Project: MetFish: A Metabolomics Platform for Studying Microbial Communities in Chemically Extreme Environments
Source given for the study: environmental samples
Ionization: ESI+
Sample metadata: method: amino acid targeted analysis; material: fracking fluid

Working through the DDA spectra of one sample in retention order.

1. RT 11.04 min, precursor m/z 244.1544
109.0652 : 231 [C7H9O+]
113.0601 : 211 [C6H9O2+]
121.1016 : 818 [C9H13+]
123.0808 : 769 [C8H11O+]
139.1121 : 192 [C9H15O+]
149.0963 : 562 [C10H13O+]
167.1068 : 999 [C10H15O2+]
169.0862 : 196 [C9H13O3+]
181.1226 : 210 [C11H17O2+]
209.1176 : 284 [C12H17O3+]
Interpretation: Ion formula C12H22NO4+; adduct and structure open. Confidence 1.00.

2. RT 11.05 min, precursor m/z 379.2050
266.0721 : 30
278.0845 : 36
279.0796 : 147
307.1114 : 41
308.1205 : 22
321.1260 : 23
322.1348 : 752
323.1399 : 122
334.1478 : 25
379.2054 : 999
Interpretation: Unknown.

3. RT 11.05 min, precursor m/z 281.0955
158.0601 : 23
170.0961 : 26
171.1044 : 50
186.0917 : 14
236.0616 : 469 [C11H12N2O2S+•]
237.0615 : 52
250.0770 : 41
251.0851 : 999 [C12H15N2O2S+]
252.0854 : 128
281.0958 : 99 [C13H17N2O3S+ (precursor)]
Interpretation: C13H17N2O3S+; most likely C13H16N2O3S as [M+H]+. No structure assigned. Likely class: Naphthalenes. Confidence 0.99.
Ranked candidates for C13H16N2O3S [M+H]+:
- CN(C)c1cccc2c(S(=O)(=O)NCO)cccc12 (in silico): 23%
- none of these: 77%

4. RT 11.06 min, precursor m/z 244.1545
109.0653 : 280 [C7H9O+]
113.0601 : 301 [C6H9O2+]
121.1016 : 783 [C9H13+]
123.0808 : 800 [C8H11O+]
139.1119 : 233 [C9H15O+]
149.0963 : 597 [C10H13O+]
163.1122 : 214 [C11H15O+]
167.1069 : 999 [C10H15O2+]
169.0861 : 245 [C9H13O3+]
209.1175 : 272 [C12H17O3+]
Interpretation: Ion formula C12H22NO4+; adduct and structure open. Confidence 1.00.

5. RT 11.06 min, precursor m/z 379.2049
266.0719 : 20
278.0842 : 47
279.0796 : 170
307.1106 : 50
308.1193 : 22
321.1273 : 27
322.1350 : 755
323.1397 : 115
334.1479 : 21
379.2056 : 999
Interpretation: Unassigned.

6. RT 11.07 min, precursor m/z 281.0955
158.0602 : 23
170.0967 : 26
171.1046 : 48
186.0917 : 19
236.0617 : 472 [C11H12N2O2S+•]
237.0622 : 60
250.0774 : 48
251.0853 : 999 [C12H15N2O2S+]
252.0858 : 125
281.0958 : 95 [C13H17N2O3S+ (precursor)]
Interpretation: C13H17N2O3S+; most likely C13H16N2O3S as [M+H]+. No structure assigned. Likely class: Naphthalenes. Confidence 0.99.
Ranked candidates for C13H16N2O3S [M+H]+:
- CN(C)c1cccc2c(S(=O)(=O)NCO)cccc12 (in silico): 23%
- none of these: 77%

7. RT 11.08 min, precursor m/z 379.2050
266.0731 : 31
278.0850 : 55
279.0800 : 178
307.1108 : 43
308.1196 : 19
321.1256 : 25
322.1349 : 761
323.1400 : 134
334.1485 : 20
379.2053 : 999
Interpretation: Not annotated.

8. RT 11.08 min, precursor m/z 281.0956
158.0603 : 24
170.0969 : 23
171.1045 : 50
186.0919 : 20
236.0616 : 484 [C11H12N2O2S+•]
237.0618 : 58
250.0766 : 45
251.0851 : 999 [C12H15N2O2S+]
252.0855 : 126
281.0959 : 90 [C13H17N2O3S+ (precursor)]
Interpretation: C13H17N2O3S+; most likely C13H16N2O3S as [M+H]+. No structure assigned. Confidence 0.99.
Ranked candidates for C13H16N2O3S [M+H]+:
- CN(C)c1cccc2c(S(=O)(=O)NCO)cccc12 (in silico): 23%
- none of these: 77%

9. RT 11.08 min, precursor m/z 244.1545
109.0652 : 267 [C7H9O+]
113.0601 : 286 [C6H9O2+]
121.1016 : 904 [C9H13+]
123.0808 : 812 [C8H11O+]
139.1120 : 240 [C9H15O+]
149.0964 : 614 [C10H13O+]
167.1069 : 999 [C10H15O2+]
169.0861 : 420 [C9H13O3+]
181.1227 : 225 [C11H17O2+]
209.1176 : 330 [C12H17O3+]
Interpretation: Ion formula C12H22NO4+; adduct and structure open. Confidence 1.00.

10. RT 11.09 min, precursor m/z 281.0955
158.0603 : 16
170.0960 : 21
171.1044 : 43
186.0917 : 20
236.0617 : 446 [C11H12N2O2S+•]
237.0620 : 55
250.0771 : 40
251.0851 : 999 [C12H15N2O2S+]
252.0853 : 145
281.0958 : 90 [C13H17N2O3S+ (precursor)]
Interpretation: C13H17N2O3S+; most likely C13H16N2O3S as [M+H]+. No structure assigned. Likely class: Naphthalenes. Confidence 0.99.
Ranked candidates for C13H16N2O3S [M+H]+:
- CN(C)c1cccc2c(S(=O)(=O)NCO)cccc12 (in silico): 23%
- none of these: 77%

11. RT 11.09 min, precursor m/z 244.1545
109.0653 : 288 [C7H9O+]
111.0809 : 250 [C7H11O+]
113.0601 : 331 [C6H9O2+]
121.1016 : 861 [C9H13+]
123.0808 : 894 [C8H11O+]
149.0963 : 612 [C10H13O+]
167.1068 : 999 [C10H15O2+]
169.0861 : 494 [C9H13O3+]
181.1226 : 241 [C11H17O2+]
209.1175 : 394 [C12H17O3+]
Interpretation: Ion formula C12H22NO4+; adduct and structure open. Confidence 1.00.

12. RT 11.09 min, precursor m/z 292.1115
170.0966 : 355
171.1045 : 177
172.0996 : 54
174.0915 : 192 [C11H12NO+]
234.0586 : 75 [C12H12NO2S+]
236.0615 : 134 [C11H12N2O2S+•]
251.0849 : 186
277.0882 : 999 [C13H15N3O2S+•]
278.0912 : 84
292.1116 : 840 [C14H18N3O2S+ (precursor)]
Interpretation: C14H18N3O2S+; most likely C14H17N3O2S as [M+H]+. No structure assigned. Likely class: Naphthalenes. Confidence 0.97.
